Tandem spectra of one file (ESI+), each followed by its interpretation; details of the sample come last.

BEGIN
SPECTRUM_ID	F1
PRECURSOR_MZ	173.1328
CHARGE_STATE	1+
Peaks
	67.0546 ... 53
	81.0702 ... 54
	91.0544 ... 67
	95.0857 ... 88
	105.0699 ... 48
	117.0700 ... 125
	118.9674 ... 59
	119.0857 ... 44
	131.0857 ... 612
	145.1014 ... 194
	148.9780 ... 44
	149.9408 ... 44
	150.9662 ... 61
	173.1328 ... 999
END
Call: Composition C13H17+; not identified further. May be an in-source fragment. Observed at 6.3 min.
Peaks:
173.1328: C13H17+ precursor
145.1014: C11H13+ (loss of C2H4)
131.0857: C10H11+ (loss of C3H6)
119.0857: C9H11+ (loss of C4H6)
117.0700: C9H9+ (loss of C4H8)
105.0699: C8H9+ (loss of C5H8)
95.0857: C7H11+ (loss of C6H6)
91.0544: C7H7+ (loss of C6H10)
81.0702: C6H9+ (loss of C7H8)
67.0546: C5H7+

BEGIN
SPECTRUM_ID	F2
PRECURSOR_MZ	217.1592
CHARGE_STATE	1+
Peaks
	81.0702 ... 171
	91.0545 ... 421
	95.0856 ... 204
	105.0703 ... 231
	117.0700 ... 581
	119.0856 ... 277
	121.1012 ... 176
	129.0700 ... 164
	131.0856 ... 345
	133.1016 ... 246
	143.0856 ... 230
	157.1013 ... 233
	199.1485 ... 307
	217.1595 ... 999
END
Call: Composition C15H21O+; not identified further. Observed at 6.3 min.
Peaks:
217.1595: C15H21O+ precursor
199.1485: C15H19+ (loss of H2O)
157.1013: C12H13+ (loss of C3H8O)
143.0856: C11H11+ (loss of C4H10O)
133.1016: C10H13+ (loss of C5H8O)
131.0856: C10H11+ (loss of C5H10O)
129.0700: C10H9+ (loss of C5H12O)
121.1012: C9H13+ (loss of C6H8O)
119.0856: C9H11+ (loss of C6H10O)
117.0700: C9H9+
105.0703: C8H9+
95.0856: C7H11+
91.0545: C7H7+
81.0702: C6H9+

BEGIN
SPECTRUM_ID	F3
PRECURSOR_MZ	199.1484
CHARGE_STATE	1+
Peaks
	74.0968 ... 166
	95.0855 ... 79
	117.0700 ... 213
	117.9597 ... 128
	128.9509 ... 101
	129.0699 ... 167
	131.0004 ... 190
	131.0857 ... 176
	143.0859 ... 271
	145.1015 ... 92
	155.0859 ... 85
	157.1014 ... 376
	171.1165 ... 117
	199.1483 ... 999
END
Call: Composition C15H19+; not identified further. Observed at 6.3 min.
Peaks:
199.1483: C15H19+ precursor
171.1165: C13H15+ (loss of C2H4)
157.1014: C12H13+ (loss of C3H6)
155.0859: C12H11+ (loss of C3H8)
145.1015: C11H13+ (loss of C4H6)
143.0859: C11H11+ (loss of C4H8)
131.0857: C10H11+ (loss of C5H8)
129.0699: C10H9+ (loss of C5H10)
117.0700: C9H9+ (loss of C6H10)
95.0855: C7H11+

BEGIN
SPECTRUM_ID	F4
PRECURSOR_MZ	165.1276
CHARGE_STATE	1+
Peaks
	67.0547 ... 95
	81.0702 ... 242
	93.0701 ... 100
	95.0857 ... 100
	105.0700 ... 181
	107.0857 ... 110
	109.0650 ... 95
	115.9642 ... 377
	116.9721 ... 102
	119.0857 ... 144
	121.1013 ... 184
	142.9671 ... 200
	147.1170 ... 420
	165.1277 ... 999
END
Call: Composition C11H17O+; not identified further. Observed at 6.4 min.
Peaks:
165.1277: C11H17O+ precursor
147.1170: C11H15+ (loss of H2O)
121.1013: C9H13+ (loss of C2H4O)
119.0857: C9H11+ (loss of C2H6O)
109.0650: C7H9O+ (loss of C4H8)
107.0857: C8H11+ (loss of C3H6O)
105.0700: C8H9+ (loss of C3H8O)
95.0857: C7H11+ (loss of C4H6O)
93.0701: C7H9+ (loss of C4H8O)
81.0702: C6H9+ (loss of C5H8O)
67.0547: C5H7+ (loss of C6H10O)

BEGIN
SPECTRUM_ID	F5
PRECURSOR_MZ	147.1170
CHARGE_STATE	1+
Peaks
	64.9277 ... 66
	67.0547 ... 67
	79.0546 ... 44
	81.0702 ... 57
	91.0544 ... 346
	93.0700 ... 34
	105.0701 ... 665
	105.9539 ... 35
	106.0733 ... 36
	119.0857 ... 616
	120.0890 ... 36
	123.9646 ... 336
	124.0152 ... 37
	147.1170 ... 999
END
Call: Composition C11H15+; not identified further. Observed at 6.4 min.
Peaks:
147.1170: C11H15+ precursor
119.0857: C9H11+ (loss of C2H4)
105.0701: C8H9+ (loss of C3H6)
93.0700: C7H9+ (loss of C4H6)
91.0544: C7H7+ (loss of C4H8)
81.0702: C6H9+ (loss of C5H6)
79.0546: C6H7+ (loss of C5H8)
67.0547: C5H7+ (loss of C6H8)

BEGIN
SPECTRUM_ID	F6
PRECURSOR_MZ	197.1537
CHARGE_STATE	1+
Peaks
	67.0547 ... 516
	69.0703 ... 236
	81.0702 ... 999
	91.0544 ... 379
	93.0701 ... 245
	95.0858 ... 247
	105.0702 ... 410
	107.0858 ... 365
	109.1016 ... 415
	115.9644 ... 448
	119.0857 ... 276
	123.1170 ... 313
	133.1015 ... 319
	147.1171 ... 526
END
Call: Composition C12H21O2+; not identified further. Observed at 6.4 min.
Peaks:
147.1171: C11H15+ (loss of CH6O2)
133.1015: C10H13+ (loss of C2H8O2)
123.1170: C9H15+ (loss of C3H6O2)
119.0857: C9H11+ (loss of C3H10O2)
109.1016: C8H13+ (loss of C4H8O2)
107.0858: C8H11+ (loss of C4H10O2)
105.0702: C8H9+ (loss of C4H12O2)
95.0858: C7H11+
93.0701: C7H9+
91.0544: C7H7+
81.0702: C6H9+
69.0703: C5H9+
67.0547: C5H7+

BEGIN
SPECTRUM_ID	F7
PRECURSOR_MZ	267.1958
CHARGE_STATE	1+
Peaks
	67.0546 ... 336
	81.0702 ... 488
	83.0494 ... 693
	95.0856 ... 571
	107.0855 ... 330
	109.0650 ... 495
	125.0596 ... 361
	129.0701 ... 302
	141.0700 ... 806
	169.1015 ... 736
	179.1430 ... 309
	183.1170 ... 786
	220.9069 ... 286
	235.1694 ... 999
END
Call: Composition C16H27O3+; not identified further. Observed at 6.4 min.
Peaks:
235.1694: C15H23O2+ (loss of CH4O)
183.1170: C14H15+ (loss of C2H12O3)
179.1430: C12H19O+ (loss of C4H8O2)
169.1015: C13H13+ (loss of C3H14O3)
141.0700: C11H9+
129.0701: C10H9+
125.0596: C7H9O2+
109.0650: C7H9O+
107.0855: C8H11+
95.0856: C7H11+
83.0494: C5H7O+
81.0702: C6H9+
67.0546: C5H7+

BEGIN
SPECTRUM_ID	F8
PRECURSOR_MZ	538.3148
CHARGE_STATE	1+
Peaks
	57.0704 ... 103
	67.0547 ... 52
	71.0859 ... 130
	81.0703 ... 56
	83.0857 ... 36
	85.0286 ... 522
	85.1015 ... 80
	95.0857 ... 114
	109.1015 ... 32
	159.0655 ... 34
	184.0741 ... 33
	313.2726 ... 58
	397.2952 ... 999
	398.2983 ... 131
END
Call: Composition C25H49NO9P+; not identified further. Observed at 6.5 min.
Peaks:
397.2952: C23H41O5+
95.0857: C7H11+
85.1015: C6H13+
85.0286: C4H5O2+
81.0703: C6H9+
71.0859: C5H11+
67.0547: C5H7+
57.0704: C4H9+

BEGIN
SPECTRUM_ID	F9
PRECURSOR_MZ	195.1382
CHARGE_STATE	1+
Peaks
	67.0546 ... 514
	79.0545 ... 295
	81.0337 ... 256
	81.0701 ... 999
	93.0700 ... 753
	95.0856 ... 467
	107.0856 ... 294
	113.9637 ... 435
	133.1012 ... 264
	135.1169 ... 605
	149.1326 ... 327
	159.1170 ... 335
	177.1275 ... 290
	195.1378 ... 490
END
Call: Composition C12H19O2+; not identified further. Observed at 6.5 min.
Peaks:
195.1378: C12H19O2+ precursor
177.1275: C12H17O+ (loss of H2O)
159.1170: C12H15+ (loss of 2 H2O)
149.1326: C11H17+ (loss of CH2O2)
135.1169: C10H15+ (loss of C2H4O2)
133.1012: C10H13+ (loss of C2H6O2)
107.0856: C8H11+ (loss of C4H8O2)
95.0856: C7H11+
93.0700: C7H9+
81.0701: C6H9+
81.0337: C5H5O+
79.0545: C6H7+
67.0546: C5H7+

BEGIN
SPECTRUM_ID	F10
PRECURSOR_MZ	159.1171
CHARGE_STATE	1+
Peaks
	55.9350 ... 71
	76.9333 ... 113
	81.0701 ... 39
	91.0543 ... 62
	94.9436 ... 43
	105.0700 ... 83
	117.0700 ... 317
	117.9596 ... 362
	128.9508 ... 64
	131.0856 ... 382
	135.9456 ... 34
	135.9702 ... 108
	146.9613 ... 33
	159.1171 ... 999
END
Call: Composition C12H15+; not identified further. Observed at 6.5 min.
Peaks:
159.1171: C12H15+ precursor
131.0856: C10H11+ (loss of C2H4)
117.0700: C9H9+ (loss of C3H6)
105.0700: C8H9+ (loss of C4H6)
91.0543: C7H7+ (loss of C5H8)
81.0701: C6H9+ (loss of C6H6)

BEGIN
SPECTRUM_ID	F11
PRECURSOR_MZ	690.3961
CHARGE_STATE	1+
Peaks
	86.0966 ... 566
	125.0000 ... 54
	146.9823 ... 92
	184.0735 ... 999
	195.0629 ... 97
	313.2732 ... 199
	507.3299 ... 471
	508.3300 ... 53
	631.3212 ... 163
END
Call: Composition C32H62NNaO11P+; not identified further. Class: Glycerophospholipids. Observed at 6.5 min.
Peaks:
631.3212: C29H53NaO11P+ (loss of C3H9N)
507.3299: C27H48NaO7+
313.2732: C19H37O3+
195.0629: C8H12NaO4+
146.9823: C2H5NaO4P+
86.0966: C5H12N+

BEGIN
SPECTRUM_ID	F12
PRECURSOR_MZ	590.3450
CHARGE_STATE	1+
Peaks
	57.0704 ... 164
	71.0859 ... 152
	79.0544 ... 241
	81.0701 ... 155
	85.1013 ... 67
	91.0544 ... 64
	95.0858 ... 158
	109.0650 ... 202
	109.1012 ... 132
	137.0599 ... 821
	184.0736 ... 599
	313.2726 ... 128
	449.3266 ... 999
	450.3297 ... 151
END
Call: Composition C29H53NO9P+; not identified further. Observed at 6.5 min.
Peaks:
449.3266: C27H45O5+
184.0736: C5H15NO4P+
137.0599: C8H9O2+
109.1012: C8H13+
109.0650: C7H9O+
95.0858: C7H11+
91.0544: C7H7+
85.1013: C6H13+
81.0701: C6H9+
79.0544: C6H7+
71.0859: C5H11+
57.0704: C4H9+

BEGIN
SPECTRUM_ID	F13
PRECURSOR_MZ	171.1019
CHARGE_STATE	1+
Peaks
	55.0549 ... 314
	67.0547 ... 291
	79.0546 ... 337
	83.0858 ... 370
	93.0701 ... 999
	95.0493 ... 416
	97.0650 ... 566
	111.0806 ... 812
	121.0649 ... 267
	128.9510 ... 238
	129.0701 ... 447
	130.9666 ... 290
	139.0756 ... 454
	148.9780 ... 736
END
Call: Composition C9H15O3+; not identified further. Observed at 6.5 min.
Peaks:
139.0756: C8H11O2+ (loss of CH4O)
121.0649: C8H9O+ (loss of CH6O2)
111.0806: C7H11O+ (loss of C2H4O2)
97.0650: C6H9O+ (loss of C3H6O2)
95.0493: C6H7O+ (loss of C3H8O2)
93.0701: C7H9+ (loss of C2H6O3)
83.0858: C6H11+ (loss of C3H4O3)
79.0546: C6H7+ (loss of C3H8O3)
67.0547: C5H7+
55.0549: C4H7+

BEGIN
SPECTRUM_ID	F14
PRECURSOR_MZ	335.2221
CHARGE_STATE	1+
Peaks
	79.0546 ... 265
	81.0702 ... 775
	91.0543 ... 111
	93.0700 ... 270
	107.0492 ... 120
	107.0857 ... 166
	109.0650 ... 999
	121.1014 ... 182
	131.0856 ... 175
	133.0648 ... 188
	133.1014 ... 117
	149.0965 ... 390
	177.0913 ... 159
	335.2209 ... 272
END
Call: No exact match. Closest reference: FA 18:4;O ([M+H]+ 293.2111), shifted by +42.0106 (+C2H2O). (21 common, 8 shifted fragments) Formula C20H30O4, [M+H]+. The link is tentative. Observed at 6.6 min.
Peaks:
335.2209: C20H31O4+ precursor
177.0913: C11H13O2+
149.0965: C10H13O+
133.1014: C10H13+
133.0648: C9H9O+
131.0856: C10H11+
121.1014: C9H13+
109.0650: C7H9O+
107.0857: C8H11+
107.0492: C7H7O+
93.0700: C7H9+
91.0543: C7H7+
81.0702: C6H9+
79.0546: C6H7+

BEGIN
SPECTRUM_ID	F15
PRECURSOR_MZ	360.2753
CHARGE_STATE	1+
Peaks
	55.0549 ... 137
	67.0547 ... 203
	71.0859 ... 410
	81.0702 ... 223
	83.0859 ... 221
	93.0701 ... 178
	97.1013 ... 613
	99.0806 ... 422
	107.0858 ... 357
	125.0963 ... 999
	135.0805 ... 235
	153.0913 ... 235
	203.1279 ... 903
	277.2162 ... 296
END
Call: Best ion formula, uncertain: C19H38NO5+. Observed at 6.6 min.
Peaks:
277.2162: C18H29O2+ (loss of CH9NO3)
203.1279: C10H19O4+
153.0913: C9H13O2+
135.0805: C9H11O+
125.0963: C8H13O+
107.0858: C8H11+
99.0806: C6H11O+
97.1013: C7H13+
93.0701: C7H9+
83.0859: C6H11+
81.0702: C6H9+
71.0859: C5H11+
67.0547: C5H7+
55.0549: C4H7+

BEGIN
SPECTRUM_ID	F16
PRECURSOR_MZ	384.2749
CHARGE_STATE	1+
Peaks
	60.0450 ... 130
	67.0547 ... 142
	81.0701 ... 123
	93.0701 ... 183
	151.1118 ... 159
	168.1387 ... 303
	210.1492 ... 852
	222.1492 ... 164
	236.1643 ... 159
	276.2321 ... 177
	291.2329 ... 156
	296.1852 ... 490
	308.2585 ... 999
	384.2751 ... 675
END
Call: Composition C21H38NO5+; not identified further. Observed at 6.7 min.
Peaks:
384.2751: C21H38NO5+ precursor
308.2585: C19H34NO2+ (loss of C2H4O3)
296.1852: C16H26NO4+ (loss of C5H12O)
291.2329: C19H31O2+ (loss of C2H7NO3)
276.2321: C18H30NO+
236.1643: C14H22NO2+
222.1492: C13H20NO2+
210.1492: C12H20NO2+
168.1387: C10H18NO+
151.1118: C10H15O+
93.0701: C7H9+
81.0701: C6H9+
67.0547: C5H7+
60.0450: C2H6NO+

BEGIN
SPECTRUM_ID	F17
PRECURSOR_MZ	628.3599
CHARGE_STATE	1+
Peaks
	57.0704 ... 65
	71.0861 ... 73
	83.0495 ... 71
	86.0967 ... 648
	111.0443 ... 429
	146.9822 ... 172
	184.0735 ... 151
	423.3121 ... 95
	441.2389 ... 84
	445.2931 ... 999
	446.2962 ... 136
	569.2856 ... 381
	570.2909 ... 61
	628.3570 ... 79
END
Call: [M+Na]+ of PC 22:2;O, C30H56NO9P. Observed at 6.8 min.
Peaks:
628.3570: C30H56NNaO9P+ precursor
569.2856: C27H47NaO9P+ (loss of C3H9N)
423.3121: C25H43O5+
146.9822: C2H5NaO4P+
111.0443: C6H7O2+
86.0967: C5H12N+
83.0495: C5H7O+
71.0861: C5H11+
57.0704: C4H9+

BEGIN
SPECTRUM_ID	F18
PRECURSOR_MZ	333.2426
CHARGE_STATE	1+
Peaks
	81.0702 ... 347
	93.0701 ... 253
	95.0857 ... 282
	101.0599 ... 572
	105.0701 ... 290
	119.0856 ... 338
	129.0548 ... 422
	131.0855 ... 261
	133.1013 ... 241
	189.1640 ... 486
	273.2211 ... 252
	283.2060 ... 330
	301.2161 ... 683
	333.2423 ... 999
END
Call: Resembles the [M+H-H2O]+ spectrum of PGB1 (CCCCCC(O)C=CC1=C(CCCCCCC(=O)O)C(=O)CC1, m/z 319.2268); the precursor differs by +CH2. 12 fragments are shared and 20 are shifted. Ion formula C21H33O3+. The formula is firmer than the structure. Observed at 6.8 min.
Peaks:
333.2423: C21H33O3+ precursor
301.2161: C20H29O2+ (loss of CH4O)
283.2060: C20H27O+ (loss of CH6O2)
273.2211: C19H29O+ (loss of C2H4O2)
133.1013: C10H13+
131.0855: C10H11+
129.0548: C6H9O3+
119.0856: C9H11+
105.0701: C8H9+
101.0599: C5H9O2+
95.0857: C7H11+
93.0701: C7H9+
81.0702: C6H9+

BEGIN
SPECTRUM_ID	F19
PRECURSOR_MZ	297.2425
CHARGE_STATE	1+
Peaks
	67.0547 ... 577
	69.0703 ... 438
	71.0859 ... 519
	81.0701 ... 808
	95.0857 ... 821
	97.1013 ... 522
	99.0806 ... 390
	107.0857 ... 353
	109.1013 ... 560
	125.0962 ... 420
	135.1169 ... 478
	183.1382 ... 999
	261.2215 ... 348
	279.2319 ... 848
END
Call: Composition C18H33O3+; not identified further. Observed at 6.9 min.
Peaks:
279.2319: C18H31O2+ (loss of H2O)
261.2215: C18H29O+ (loss of 2 H2O)
183.1382: C11H19O2+
135.1169: C10H15+
125.0962: C8H13O+
109.1013: C8H13+
107.0857: C8H11+
99.0806: C6H11O+
97.1013: C7H13+
95.0857: C7H11+
81.0701: C6H9+
71.0859: C5H11+
69.0703: C5H9+
67.0547: C5H7+

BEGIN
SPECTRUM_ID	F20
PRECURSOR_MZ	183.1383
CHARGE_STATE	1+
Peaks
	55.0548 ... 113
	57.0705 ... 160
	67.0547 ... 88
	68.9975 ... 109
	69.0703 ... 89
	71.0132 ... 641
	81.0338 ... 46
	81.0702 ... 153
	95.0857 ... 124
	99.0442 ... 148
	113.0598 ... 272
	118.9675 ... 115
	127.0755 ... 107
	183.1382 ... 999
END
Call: Likely formula C11H18O2 ([M+H]+, ion C11H19O2+). Observed at 6.9 min.
Chance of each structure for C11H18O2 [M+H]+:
2-hexyl-2,3-dihydropyran-4-one, CCCCCCC1CC(=O)C=CO1 (0.18)
4-hexyl-3-hydroxycyclopent-2-en-1-one, CCCCCCC1CC(=O)C=C1O (0.04)
3-methyl-2-pentyl-2,3-dihydropyran-4-one, CCCCCC1OC=CC(=O)C1C (0.04)
2-methyl-2-pentyl-3H-pyran-4-one, CCCCCC1(C)CC(=O)C=CO1 (0.04)
not listed (0.70)
Peaks:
183.1382: C11H19O2+ precursor
127.0755: C7H11O2+ (loss of C4H8)
113.0598: C6H9O2+ (loss of C5H10)
99.0442: C5H7O2+ (loss of C6H12)
95.0857: C7H11+ (loss of C4H8O2)
81.0702: C6H9+
81.0338: C5H5O+
71.0132: C3H3O2+
69.0703: C5H9+
68.9975: C3HO2+
67.0547: C5H7+
57.0705: C4H9+
55.0548: C4H7+

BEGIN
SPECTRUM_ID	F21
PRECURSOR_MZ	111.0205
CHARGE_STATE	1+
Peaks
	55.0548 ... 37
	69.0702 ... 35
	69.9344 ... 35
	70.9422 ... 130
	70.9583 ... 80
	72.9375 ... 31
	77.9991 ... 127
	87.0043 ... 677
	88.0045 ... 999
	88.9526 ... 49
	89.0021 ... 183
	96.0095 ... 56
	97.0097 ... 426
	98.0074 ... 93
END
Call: Not annotated. Observed at 7.0 min.

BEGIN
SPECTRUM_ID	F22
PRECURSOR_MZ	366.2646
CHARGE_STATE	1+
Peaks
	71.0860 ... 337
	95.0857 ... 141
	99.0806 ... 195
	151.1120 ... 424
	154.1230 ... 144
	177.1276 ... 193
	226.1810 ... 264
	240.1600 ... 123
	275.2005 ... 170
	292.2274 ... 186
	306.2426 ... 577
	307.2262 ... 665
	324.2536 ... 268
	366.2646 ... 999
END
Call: Composition C21H36NO4+; not identified further. Observed at 7.0 min.
Peaks:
366.2646: C21H36NO4+ precursor
324.2536: C19H34NO3+ (loss of C2H2O)
307.2262: C19H31O3+ (loss of C2H5NO)
306.2426: C19H32NO2+ (loss of C2H4O2)
292.2274: C18H30NO2+ (loss of C3H6O2)
275.2005: C18H27O2+ (loss of C3H9NO2)
240.1600: C13H22NO3+
226.1810: C13H24NO2+
177.1276: C12H17O+
154.1230: C9H16NO+
151.1120: C10H15O+
99.0806: C6H11O+
95.0857: C7H11+
71.0860: C5H11+

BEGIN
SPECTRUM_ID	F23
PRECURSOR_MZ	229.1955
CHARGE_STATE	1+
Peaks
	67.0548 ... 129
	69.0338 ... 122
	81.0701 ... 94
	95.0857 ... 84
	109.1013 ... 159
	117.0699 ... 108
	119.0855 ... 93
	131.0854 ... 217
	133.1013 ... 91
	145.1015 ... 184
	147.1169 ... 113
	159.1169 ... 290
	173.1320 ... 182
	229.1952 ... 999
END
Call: Composition C17H25+; not identified further. Observed at 7.0 min.
Peaks:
229.1952: C17H25+ precursor
173.1320: C13H17+ (loss of C4H8)
159.1169: C12H15+ (loss of C5H10)
147.1169: C11H15+ (loss of C6H10)
145.1015: C11H13+ (loss of C6H12)
133.1013: C10H13+ (loss of C7H12)
131.0854: C10H11+ (loss of C7H14)
119.0855: C9H11+
117.0699: C9H9+
109.1013: C8H13+
95.0857: C7H11+
81.0701: C6H9+
67.0548: C5H7+

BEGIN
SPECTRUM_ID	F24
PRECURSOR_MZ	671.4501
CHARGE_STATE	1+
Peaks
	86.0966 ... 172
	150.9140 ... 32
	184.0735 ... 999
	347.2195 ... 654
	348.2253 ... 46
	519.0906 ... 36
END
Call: Unknown. Observed at 7.0 min.

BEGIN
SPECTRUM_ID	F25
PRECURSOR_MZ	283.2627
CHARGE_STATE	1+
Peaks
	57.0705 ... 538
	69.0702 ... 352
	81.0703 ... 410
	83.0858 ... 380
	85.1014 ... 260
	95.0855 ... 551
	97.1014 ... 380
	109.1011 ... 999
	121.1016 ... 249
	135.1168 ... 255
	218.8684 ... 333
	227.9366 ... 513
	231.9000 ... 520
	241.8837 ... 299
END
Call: Composition C18H35O2+; not identified further. Observed at 7.0 min.
Peaks:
135.1168: C10H15+
121.1016: C9H13+
109.1011: C8H13+
97.1014: C7H13+
95.0855: C7H11+
85.1014: C6H13+
83.0858: C6H11+
81.0703: C6H9+
69.0702: C5H9+
57.0705: C4H9+

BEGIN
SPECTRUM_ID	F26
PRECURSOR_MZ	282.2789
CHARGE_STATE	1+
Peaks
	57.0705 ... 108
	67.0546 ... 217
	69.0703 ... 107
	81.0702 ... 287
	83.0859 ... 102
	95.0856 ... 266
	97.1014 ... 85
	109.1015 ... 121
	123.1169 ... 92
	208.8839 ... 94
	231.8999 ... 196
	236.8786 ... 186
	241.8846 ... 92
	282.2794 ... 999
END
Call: Composition C18H36NO+; not identified further. Observed at 7.1 min.
Peaks:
282.2794: C18H36NO+ precursor
123.1169: C9H15+
109.1015: C8H13+
97.1014: C7H13+
95.0856: C7H11+
83.0859: C6H11+
81.0702: C6H9+
69.0703: C5H9+
67.0546: C5H7+
57.0705: C4H9+

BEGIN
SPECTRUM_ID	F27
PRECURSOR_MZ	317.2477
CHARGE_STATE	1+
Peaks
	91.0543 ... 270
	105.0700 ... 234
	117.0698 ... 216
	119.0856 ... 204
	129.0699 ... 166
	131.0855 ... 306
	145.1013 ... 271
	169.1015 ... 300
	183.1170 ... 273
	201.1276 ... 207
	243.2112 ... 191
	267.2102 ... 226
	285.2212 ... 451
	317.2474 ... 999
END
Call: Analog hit: FA 20:4;O | [M+H-H2O]+ | delta +14.0157 | +CH2. (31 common, 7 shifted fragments) Ion formula C21H33O2+. Probably one more CH2 (methylated form or homolog); the site is not known. The link is tentative. Observed at 7.1 min.
Peaks:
317.2474: C21H33O2+ precursor
285.2212: C20H29O+ (loss of CH4O)
267.2102: C20H27+ (loss of CH6O2)
243.2112: C18H27+ (loss of C3H6O2)
201.1276: C14H17O+
169.1015: C13H13+
145.1013: C11H13+
131.0855: C10H11+
129.0699: C10H9+
119.0856: C9H11+
117.0698: C9H9+
105.0700: C8H9+
91.0543: C7H7+

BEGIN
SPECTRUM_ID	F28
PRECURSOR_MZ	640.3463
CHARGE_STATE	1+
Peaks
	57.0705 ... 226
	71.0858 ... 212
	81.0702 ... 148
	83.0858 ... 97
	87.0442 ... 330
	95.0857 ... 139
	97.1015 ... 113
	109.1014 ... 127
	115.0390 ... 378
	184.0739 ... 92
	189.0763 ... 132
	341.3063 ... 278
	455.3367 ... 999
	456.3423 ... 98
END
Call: Composition C29H55NO12P+; not identified further. Observed at 7.2 min.
Peaks:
455.3367: C26H47O6+
341.3063: C21H41O3+
189.0763: C8H13O5+
184.0739: C5H15NO4P+
115.0390: C5H7O3+
109.1014: C8H13+
97.1015: C7H13+
95.0857: C7H11+
87.0442: C4H7O2+
83.0858: C6H11+
81.0702: C6H9+
71.0858: C5H11+
57.0705: C4H9+

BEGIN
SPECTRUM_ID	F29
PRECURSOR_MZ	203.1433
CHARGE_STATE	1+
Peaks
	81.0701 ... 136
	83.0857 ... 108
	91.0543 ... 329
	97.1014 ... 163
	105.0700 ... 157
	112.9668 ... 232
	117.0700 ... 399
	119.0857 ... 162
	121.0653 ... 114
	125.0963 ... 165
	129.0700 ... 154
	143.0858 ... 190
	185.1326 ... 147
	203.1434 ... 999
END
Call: Composition C14H19O+; not identified further. Observed at 7.2 min.
Peaks:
203.1434: C14H19O+ precursor
185.1326: C14H17+ (loss of H2O)
143.0858: C11H11+ (loss of C3H8O)
129.0700: C10H9+ (loss of C4H10O)
125.0963: C8H13O+ (loss of C6H6)
121.0653: C8H9O+ (loss of C6H10)
119.0857: C9H11+ (loss of C5H8O)
117.0700: C9H9+ (loss of C5H10O)
105.0700: C8H9+ (loss of C6H10O)
97.1014: C7H13+
91.0543: C7H7+
83.0857: C6H11+
81.0701: C6H9+

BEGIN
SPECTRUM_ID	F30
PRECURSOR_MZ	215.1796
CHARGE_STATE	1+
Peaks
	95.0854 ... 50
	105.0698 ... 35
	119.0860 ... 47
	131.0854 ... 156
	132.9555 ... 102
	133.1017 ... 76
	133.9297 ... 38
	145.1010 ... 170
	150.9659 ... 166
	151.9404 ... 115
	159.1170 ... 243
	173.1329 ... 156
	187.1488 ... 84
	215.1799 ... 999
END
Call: Composition C16H23+; not identified further. Observed at 7.2 min.
Peaks:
215.1799: C16H23+ precursor
187.1488: C14H19+ (loss of C2H4)
173.1329: C13H17+ (loss of C3H6)
159.1170: C12H15+ (loss of C4H8)
145.1010: C11H13+ (loss of C5H10)
133.1017: C10H13+ (loss of C6H10)
131.0854: C10H11+ (loss of C6H12)
119.0860: C9H11+ (loss of C7H12)
105.0698: C8H9+
95.0854: C7H11+

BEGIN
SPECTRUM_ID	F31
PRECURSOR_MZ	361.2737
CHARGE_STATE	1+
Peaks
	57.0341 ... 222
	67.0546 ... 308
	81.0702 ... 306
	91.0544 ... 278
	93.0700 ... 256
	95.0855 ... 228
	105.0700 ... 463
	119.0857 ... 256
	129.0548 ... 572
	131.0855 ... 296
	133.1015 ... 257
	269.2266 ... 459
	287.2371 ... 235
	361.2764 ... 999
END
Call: C23H36O3, [M+H]+: *OCC1CO1 with * = one 20:4 acyl chain or an isomer (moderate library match). Double-bond position and branching are not determined. Observed at 7.3 min.
Peaks:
361.2764: C23H37O3+ precursor
269.2266: C20H29+ (loss of C3H8O3)
133.1015: C10H13+
131.0855: C10H11+
129.0548: C6H9O3+
119.0857: C9H11+
105.0700: C8H9+
95.0855: C7H11+
93.0700: C7H9+
91.0544: C7H7+
81.0702: C6H9+

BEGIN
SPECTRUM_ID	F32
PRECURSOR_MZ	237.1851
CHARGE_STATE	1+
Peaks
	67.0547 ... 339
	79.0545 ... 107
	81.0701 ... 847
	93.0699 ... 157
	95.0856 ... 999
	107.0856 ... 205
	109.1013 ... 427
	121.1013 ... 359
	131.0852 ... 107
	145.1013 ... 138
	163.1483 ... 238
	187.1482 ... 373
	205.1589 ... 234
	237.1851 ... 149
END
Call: Level 3: related to FA 18:3 methyl ester, with -C4H8 (-56.0626 Da). 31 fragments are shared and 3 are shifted. So [M+H]+ of C15H24O2. Suggests C4H8 fewer (shorter chain). The link is tentative. Observed at 7.3 min.
Peaks:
237.1851: C15H25O2+ precursor
205.1589: C14H21O+ (loss of CH4O)
187.1482: C14H19+ (loss of CH6O2)
163.1483: C12H19+ (loss of C3H6O2)
121.1013: C9H13+
109.1013: C8H13+
107.0856: C8H11+
95.0856: C7H11+
93.0699: C7H9+
81.0701: C6H9+
79.0545: C6H7+
67.0547: C5H7+

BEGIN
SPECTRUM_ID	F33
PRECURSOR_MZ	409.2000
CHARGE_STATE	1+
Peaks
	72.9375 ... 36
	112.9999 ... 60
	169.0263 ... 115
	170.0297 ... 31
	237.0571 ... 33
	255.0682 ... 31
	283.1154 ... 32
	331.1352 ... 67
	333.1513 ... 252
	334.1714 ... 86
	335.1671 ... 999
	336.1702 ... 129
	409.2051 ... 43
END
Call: No annotation. Observed at 7.3 min.

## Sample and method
Sample origin: Mus musculus
Instrument: Q Exactive
Study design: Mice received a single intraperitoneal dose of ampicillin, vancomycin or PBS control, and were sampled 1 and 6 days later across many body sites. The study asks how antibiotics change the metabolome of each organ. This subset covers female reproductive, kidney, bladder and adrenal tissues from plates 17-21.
Sex: female
Method: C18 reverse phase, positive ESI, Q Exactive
Extract: methanol-water (1:1)
Material: kidney
Data set: ABX 3D Mouse Plates 17-21
Keywords: Antibiotics, mouse models
